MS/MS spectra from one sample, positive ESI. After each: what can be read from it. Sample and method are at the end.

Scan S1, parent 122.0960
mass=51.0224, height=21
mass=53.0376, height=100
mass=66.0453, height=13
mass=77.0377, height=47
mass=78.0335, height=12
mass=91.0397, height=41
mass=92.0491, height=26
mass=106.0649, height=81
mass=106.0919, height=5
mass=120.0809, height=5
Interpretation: Composition C8H12N+; not identified further. Likely class: Pyridines and derivatives. Elutes at 15.4 min.
Peak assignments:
- 51.0224: C4H3+ loss of C4H9N
- 53.0376: C4H5+ loss of C4H7N
- 77.0377: C6H5+ loss of C2H7N
- 78.0335: C5H4N+ loss of C3H8
- 92.0491: C6H6N+ loss of C2H6
- 106.0649: C7H8N+ loss of CH4

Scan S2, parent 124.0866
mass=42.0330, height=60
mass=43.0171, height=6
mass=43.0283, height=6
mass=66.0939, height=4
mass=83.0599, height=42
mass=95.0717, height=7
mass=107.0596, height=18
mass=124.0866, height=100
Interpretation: Composition C6H10N3+; not identified further. Elutes at 15.5 min.
Peak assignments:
- 42.0330: C2H4N+ loss of C4H6N2
- 83.0599: C4H7N2+ loss of C2H3N
- 107.0596: C6H7N2+ loss of NH3
- 124.0866: C6H10N3+ (precursor)

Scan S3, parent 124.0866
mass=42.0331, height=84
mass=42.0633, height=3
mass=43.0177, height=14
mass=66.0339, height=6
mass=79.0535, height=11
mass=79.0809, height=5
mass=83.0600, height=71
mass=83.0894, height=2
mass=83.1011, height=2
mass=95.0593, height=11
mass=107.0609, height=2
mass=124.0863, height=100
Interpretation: Composition C6H10N3+; not identified further. Elutes at 15.5 min.
Peak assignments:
- 42.0331: C2H4N+ loss of C4H6N2
- 66.0339: C4H4N+ loss of C2H6N2
- 83.0600: C4H7N2+ loss of C2H3N
- 95.0593: C5H7N2+ loss of CH3N
- 124.0863: C6H10N3+ (precursor)

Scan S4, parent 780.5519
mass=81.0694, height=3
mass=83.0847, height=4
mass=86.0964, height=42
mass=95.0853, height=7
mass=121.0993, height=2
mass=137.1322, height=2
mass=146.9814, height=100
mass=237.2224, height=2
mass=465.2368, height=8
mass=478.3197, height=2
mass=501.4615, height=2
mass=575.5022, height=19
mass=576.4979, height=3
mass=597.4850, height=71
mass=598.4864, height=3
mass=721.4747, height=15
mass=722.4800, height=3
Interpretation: C42H80NNaO8P+; most likely C42H80NO8P as [M+Na]+. No structure assigned. Elutes at 15.1 min.
Peak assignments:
- 86.0964: C5H12N+
- 95.0853: C7H11+
- 146.9814: C2H5NaO4P+
- 465.2368: C23H39NaO6P+
- 721.4747: C39H71NaO8P+ loss of C3H9N

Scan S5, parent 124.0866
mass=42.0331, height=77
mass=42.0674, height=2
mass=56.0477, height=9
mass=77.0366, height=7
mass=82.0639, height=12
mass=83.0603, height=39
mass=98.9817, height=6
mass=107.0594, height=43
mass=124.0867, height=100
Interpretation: Composition C6H10N3+; not identified further. Elutes at 14.8 min.
Peak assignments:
- 42.0331: C2H4N+ loss of C4H6N2
- 83.0603: C4H7N2+ loss of C2H3N
- 107.0594: C6H7N2+ loss of NH3
- 124.0867: C6H10N3+ (precursor)

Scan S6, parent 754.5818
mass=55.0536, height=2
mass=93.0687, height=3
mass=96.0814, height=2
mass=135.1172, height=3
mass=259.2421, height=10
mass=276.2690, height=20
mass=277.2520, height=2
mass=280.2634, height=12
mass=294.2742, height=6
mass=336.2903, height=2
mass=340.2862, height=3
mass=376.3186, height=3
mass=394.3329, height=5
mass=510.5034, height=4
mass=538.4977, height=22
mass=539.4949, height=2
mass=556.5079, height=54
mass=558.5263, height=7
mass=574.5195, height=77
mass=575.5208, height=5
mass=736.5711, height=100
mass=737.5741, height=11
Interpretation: [M+H]+ of HexCer 37:3;O3, C43H79NO9. Elutes at 14.9 min.
Peak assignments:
- 259.2421: C19H31+
- 276.2690: C19H34N+
- 280.2634: C18H34NO+
- 556.5079: C37H66NO2+
- 574.5195: C37H68NO3+
- 736.5711: C43H78NO8+ loss of H2O

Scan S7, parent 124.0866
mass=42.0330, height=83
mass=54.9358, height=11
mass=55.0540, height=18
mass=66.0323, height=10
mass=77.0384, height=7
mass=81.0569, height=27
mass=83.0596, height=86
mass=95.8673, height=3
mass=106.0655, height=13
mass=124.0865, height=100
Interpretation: Composition C6H10N3+; not identified further. Elutes at 14.8 min.
Peak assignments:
- 42.0330: C2H4N+ loss of C4H6N2
- 55.0540: C4H7+ loss of C2H3N3
- 83.0596: C4H7N2+ loss of C2H3N
- 124.0865: C6H10N3+ (precursor)

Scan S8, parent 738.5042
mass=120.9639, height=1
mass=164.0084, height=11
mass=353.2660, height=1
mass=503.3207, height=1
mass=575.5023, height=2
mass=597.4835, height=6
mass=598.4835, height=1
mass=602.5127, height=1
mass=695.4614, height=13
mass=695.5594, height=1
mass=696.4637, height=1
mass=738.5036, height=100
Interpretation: C39H74NNaO8P+; most likely C39H74NO8P as [M+Na]+. No structure assigned. Likely class: Glycerophospholipids. Elutes at 15.1 min.
Peak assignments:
- 164.0084: C2H8NNaO4P+
- 353.2660: C19H38NaO4+
- 597.4835: C37H66NaO4+
- 598.4835: C38H64NO4+
- 695.4614: C37H69NaO8P+ loss of C2H5N
- 738.5036: C39H74NNaO8P+ (precursor)

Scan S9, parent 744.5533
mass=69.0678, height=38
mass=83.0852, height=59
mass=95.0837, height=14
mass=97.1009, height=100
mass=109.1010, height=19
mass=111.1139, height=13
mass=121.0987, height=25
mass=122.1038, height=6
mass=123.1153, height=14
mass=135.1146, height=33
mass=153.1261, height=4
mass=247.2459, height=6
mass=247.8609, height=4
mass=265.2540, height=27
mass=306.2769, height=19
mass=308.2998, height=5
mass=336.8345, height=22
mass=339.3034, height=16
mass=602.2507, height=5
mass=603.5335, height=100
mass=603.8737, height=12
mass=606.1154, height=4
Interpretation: [M+H]+ of PE 36:2, C41H78NO8P (rule-based lipid annotation). Sum composition; the individual chains are not resolved. Elutes at 15.6 min.
Peak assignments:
- 83.0852: C6H11+
- 97.1009: C7H13+
- 109.1010: C8H13+
- 339.3034: C25H39+
- 603.5335: C39H71O4+

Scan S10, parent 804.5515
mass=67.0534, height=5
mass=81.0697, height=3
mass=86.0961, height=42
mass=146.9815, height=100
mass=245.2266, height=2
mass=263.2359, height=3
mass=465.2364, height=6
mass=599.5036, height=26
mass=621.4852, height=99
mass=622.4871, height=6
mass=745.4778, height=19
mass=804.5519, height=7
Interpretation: C44H80NNaO8P+; most likely C44H80NO8P as [M+Na]+. No structure assigned. Elutes at 14.9 min.
Peak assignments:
- 67.0534: C5H7+
- 86.0961: C5H12N+
- 146.9815: C2H5NaO4P+
- 465.2364: C23H39NaO6P+
- 599.5036: C39H67O4+
- 745.4778: C41H71NaO8P+ loss of C3H9N
- 804.5519: C44H80NNaO8P+ (precursor)

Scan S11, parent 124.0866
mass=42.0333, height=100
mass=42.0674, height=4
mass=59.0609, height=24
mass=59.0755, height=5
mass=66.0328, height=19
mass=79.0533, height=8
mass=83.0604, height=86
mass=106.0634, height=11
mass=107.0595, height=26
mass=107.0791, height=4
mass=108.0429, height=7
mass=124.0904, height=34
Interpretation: Composition C6H10N3+; not identified further. Elutes at 15.6 min.
Peak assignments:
- 42.0333: C2H4N+ loss of C4H6N2
- 59.0609: C2H7N2+ loss of C4H3N
- 66.0328: C4H4N+ loss of C2H6N2
- 83.0604: C4H7N2+ loss of C2H3N
- 107.0595: C6H7N2+ loss of NH3

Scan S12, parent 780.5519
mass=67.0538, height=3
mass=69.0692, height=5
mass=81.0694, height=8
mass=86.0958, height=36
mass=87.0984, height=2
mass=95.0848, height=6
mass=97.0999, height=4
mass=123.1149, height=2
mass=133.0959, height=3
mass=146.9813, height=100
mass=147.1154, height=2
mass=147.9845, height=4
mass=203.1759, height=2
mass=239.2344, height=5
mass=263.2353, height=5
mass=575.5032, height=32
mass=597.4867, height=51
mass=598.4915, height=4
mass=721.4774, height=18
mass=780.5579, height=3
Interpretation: C42H80NNaO8P+; most likely C42H80NO8P as [M+Na]+. No structure assigned. Likely class: Glycerophospholipids. Elutes at 15.2 min.
Peak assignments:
- 69.0692: C5H9+
- 81.0694: C6H9+
- 86.0958: C5H12N+
- 95.0848: C7H11+
- 146.9813: C2H5NaO4P+
- 575.5032: C37H67O4+
- 721.4774: C39H71NaO8P+ loss of C3H9N
- 780.5579: C42H80NNaO8P+ (precursor)

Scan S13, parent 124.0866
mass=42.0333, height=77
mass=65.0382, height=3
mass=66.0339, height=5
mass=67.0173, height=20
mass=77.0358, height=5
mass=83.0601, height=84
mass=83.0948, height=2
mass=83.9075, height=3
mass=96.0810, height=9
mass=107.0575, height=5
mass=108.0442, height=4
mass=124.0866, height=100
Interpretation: Composition C6H10N3+; not identified further. Elutes at 15.4 min.
Peak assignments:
- 42.0333: C2H4N+ loss of C4H6N2
- 66.0339: C4H4N+ loss of C2H6N2
- 83.0601: C4H7N2+ loss of C2H3N
- 124.0866: C6H10N3+ (precursor)

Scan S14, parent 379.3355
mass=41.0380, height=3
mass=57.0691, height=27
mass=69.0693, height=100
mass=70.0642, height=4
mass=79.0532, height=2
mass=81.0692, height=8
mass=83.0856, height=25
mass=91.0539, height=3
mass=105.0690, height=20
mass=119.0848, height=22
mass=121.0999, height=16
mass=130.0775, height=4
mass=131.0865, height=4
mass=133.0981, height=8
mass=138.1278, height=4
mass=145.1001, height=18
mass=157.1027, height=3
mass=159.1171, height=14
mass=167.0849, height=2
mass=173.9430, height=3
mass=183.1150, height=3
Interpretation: Composition C28H43+; not identified further. Elutes at 15.1 min.
Peak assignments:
- 57.0691: C4H9+
- 69.0693: C5H9+
- 81.0692: C6H9+
- 83.0856: C6H11+
- 105.0690: C8H9+
- 119.0848: C9H11+
- 145.1001: C11H13+
- 159.1171: C12H15+
Ranked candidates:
- Ergosterol, CC(C)C(C)C=CC(C)C1CCC2C3=CC=C4CC(O)CCC4(C)C3CCC21C as [M+H-H2O]+, p=0.30
- CC1=C(C=CC2=CCCC3(C)C2CCC3C(C)C=CC(C)C(C)C)CC(O)CC1 as [M+H-H2O]+, p=0.04
- 5alpha-ergosta-7,22-diene-3beta,5-diol, CC(C)C(C)C=CC(C)C1CCC2C3=CCC4(O)CC(O)CCC4(C)C3CCC21C as [M+H-2H2O]+, p=0.04
- CC(C)C(C)C=CC(C)C1CCC2C3C(O)C=C4CC(O)CCC4(C)C3CCC12C as [M+H-2H2O]+, p=0.04
- other, p=0.58

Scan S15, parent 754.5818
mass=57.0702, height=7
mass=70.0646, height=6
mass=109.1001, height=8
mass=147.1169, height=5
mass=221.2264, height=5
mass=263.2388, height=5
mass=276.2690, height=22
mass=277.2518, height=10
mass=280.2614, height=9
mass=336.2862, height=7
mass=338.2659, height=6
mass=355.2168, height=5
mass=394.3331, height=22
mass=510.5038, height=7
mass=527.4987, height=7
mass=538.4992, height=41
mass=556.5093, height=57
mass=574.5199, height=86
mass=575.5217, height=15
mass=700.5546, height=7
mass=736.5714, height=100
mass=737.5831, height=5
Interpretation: [M+H]+ of HexCer 37:3;O3, C43H79NO9. Elutes at 15.0 min.
Peak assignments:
- 57.0702: C4H9+
- 70.0646: C4H8N+
- 109.1001: C8H13+
- 147.1169: C11H15+
- 221.2264: C16H29+
- 276.2690: C19H34N+
- 277.2518: C19H33O+
- 510.5038: C36H64N+
- 556.5093: C37H66NO2+
- 574.5199: C37H68NO3+
- 736.5714: C43H78NO8+ loss of H2O

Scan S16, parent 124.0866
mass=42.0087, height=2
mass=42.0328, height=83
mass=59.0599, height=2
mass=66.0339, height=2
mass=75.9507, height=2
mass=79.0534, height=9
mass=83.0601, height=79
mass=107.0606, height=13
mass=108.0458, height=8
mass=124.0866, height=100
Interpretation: Composition C6H10N3+; not identified further. Elutes at 15.4 min.
Peak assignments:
- 42.0328: C2H4N+ loss of C4H6N2
- 83.0601: C4H7N2+ loss of C2H3N
- 107.0606: C6H7N2+ loss of NH3
- 124.0866: C6H10N3+ (precursor)

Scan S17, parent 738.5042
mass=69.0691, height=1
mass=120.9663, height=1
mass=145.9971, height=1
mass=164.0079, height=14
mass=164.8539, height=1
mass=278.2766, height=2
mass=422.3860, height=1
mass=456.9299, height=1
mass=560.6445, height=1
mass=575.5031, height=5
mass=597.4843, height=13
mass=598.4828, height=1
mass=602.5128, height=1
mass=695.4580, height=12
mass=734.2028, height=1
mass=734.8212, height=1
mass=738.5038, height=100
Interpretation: C39H74NNaO8P+; most likely C39H74NO8P as [M+Na]+. No structure assigned. Elutes at 15.1 min.
Peak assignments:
- 69.0691: C5H9+
- 164.0079: C2H8NNaO4P+
- 575.5031: C37H67O4+
- 598.4828: C38H64NO4+
- 738.5038: C39H74NNaO8P+ (precursor)

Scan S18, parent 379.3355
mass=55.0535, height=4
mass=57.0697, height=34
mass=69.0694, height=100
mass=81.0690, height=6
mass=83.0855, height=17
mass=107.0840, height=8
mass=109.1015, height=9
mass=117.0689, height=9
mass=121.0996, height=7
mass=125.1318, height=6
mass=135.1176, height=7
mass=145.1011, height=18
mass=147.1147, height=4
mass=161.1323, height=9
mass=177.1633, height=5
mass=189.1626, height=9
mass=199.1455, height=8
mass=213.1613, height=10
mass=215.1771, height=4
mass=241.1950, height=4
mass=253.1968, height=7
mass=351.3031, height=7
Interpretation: Composition C28H43+; not identified further. Elutes at 15.1 min.
Peak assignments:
- 57.0697: C4H9+
- 69.0694: C5H9+
- 81.0690: C6H9+
- 83.0855: C6H11+
- 109.1015: C8H13+
- 117.0689: C9H9+
- 125.1318: C9H17+
- 135.1176: C10H15+
- 145.1011: C11H13+
- 161.1323: C12H17+
- 177.1633: C13H21+
- 189.1626: C14H21+
- 351.3031: C26H39+ loss of C2H4
Ranked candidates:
- Ergosterol, CC(C)C(C)C=CC(C)C1CCC2C3=CC=C4CC(O)CCC4(C)C3CCC21C as [M+H-H2O]+, p=0.26
- CC(C)C(C)C=CC(C)C1CCC2C3C(O)C=C4CC(O)CCC4(C)C3CCC12C as [M+H-2H2O]+, p=0.08
- CC1=C(C=CC2=CCCC3(C)C2CCC3C(C)C=CC(C)C(C)C)CC(O)CC1 as [M+H-H2O]+, p=0.04
- ergosta-7,22-diene-3beta,6beta-diol, CC(C)C(C)C=CC(C)C1CCC2C3=CC(O)C4CC(O)CCC4(C)C3CCC21C as [M+H-2H2O]+, p=0.03
- other, p=0.59

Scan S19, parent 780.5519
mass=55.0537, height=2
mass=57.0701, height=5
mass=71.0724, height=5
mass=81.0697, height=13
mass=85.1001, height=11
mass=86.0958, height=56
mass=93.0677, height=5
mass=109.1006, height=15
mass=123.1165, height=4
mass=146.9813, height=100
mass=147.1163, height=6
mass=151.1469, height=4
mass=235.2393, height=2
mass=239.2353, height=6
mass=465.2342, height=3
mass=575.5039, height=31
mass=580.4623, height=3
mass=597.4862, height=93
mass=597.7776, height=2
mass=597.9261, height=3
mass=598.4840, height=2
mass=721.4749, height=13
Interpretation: C42H80NNaO8P+; most likely C42H80NO8P as [M+Na]+. No structure assigned. Elutes at 15.2 min.
Peak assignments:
- 57.0701: C4H9+
- 81.0697: C6H9+
- 85.1001: C6H13+
- 86.0958: C5H12N+
- 109.1006: C8H13+
- 146.9813: C2H5NaO4P+
- 147.1163: C11H15+
- 151.1469: C11H19+
- 575.5039: C37H67O4+
- 721.4749: C39H71NaO8P+ loss of C3H9N

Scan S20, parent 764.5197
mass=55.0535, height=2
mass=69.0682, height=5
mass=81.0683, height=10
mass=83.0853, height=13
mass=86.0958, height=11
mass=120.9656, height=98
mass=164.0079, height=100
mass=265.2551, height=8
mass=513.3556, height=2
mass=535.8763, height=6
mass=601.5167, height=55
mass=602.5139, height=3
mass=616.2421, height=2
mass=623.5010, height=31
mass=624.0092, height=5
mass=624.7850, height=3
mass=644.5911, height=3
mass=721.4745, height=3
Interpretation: [M+Na]+ of PE 36:3, C41H76NO8P. Elutes at 15.3 min.
Peak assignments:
- 83.0853: C6H11+
- 86.0958: C5H12N+
- 164.0079: C2H8NNaO4P+

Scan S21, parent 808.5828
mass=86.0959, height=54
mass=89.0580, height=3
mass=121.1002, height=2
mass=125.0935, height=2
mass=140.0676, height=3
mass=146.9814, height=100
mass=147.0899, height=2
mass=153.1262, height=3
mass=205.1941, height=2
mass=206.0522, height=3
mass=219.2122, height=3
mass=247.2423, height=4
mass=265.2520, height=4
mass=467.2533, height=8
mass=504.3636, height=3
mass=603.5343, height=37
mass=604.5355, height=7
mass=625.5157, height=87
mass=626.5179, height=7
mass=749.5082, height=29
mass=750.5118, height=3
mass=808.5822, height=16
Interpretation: Composition C44H84NNaO8P+; not identified further. Elutes at 15.6 min.
Peak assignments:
- 86.0959: C5H12N+
- 146.9814: C2H5NaO4P+
- 247.2423: C18H31+
- 467.2533: C23H41NaO6P+
- 603.5343: C39H71O4+
- 749.5082: C41H75NaO8P+ loss of C3H9N
- 808.5822: C44H84NNaO8P+ (precursor)

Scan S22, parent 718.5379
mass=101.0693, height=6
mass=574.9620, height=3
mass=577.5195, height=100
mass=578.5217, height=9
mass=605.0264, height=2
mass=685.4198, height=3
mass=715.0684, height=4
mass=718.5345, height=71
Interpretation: [M+H]+ of PE 34:1, C39H76NO8P (rule-based lipid annotation). Elutes at 15.5 min.
Peak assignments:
- 577.5195: C37H69O4+
- 718.5345: C39H77NO8P+ (precursor)

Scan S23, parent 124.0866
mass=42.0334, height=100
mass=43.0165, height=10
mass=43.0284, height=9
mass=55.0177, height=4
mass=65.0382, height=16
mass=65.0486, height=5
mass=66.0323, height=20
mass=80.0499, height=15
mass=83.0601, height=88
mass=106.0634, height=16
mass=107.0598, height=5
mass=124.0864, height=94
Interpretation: Composition C6H10N3+; not identified further. Elutes at 14.7 min.
Peak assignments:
- 42.0334: C2H4N+ loss of C4H6N2
- 65.0382: C5H5+ loss of CH5N3
- 80.0499: C5H6N+ loss of CH4N2
- 83.0601: C4H7N2+ loss of C2H3N
- 107.0598: C6H7N2+ loss of NH3
- 124.0864: C6H10N3+ (precursor)

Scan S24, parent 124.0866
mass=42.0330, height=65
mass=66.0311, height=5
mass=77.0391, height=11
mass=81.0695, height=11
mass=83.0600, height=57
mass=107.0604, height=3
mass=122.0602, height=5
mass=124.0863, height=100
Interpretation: Composition C6H10N3+; not identified further. Elutes at 15.4 min.
Peak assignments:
- 42.0330: C2H4N+ loss of C4H6N2
- 83.0600: C4H7N2+ loss of C2H3N
- 107.0604: C6H7N2+ loss of NH3
- 124.0863: C6H10N3+ (precursor)

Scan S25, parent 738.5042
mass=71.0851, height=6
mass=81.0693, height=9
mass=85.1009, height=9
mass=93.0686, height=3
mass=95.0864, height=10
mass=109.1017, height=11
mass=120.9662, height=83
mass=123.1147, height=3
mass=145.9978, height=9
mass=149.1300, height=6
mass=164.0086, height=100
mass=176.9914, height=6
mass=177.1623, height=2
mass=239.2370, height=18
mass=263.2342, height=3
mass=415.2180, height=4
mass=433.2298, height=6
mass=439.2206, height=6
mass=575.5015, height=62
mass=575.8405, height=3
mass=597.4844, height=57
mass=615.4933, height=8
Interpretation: C39H74NNaO8P+; most likely C39H74NO8P as [M+Na]+. No structure assigned. Elutes at 15.1 min.
Peak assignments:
- 71.0851: C5H11+
- 81.0693: C6H9+
- 85.1009: C6H13+
- 109.1017: C8H13+
- 145.9978: C2H6NNaO3P+
- 164.0086: C2H8NNaO4P+
- 176.9914: C3H7NaO5P+
- 239.2370: C16H31O+
- 439.2206: C21H37NaO6P+
- 615.4933: C37H68NaO5+

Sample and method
Source: Aspergillus section Flavi
Acquired on: Agilent Quadrupole Time-of-Flight LC/MS
Sample metadata: medium: Czapek yeast agar (CYA); extract: isopropanol:ethyl acetate (1:3) with 1% formic acid; time: 7 days; material: agar culture plugs
Data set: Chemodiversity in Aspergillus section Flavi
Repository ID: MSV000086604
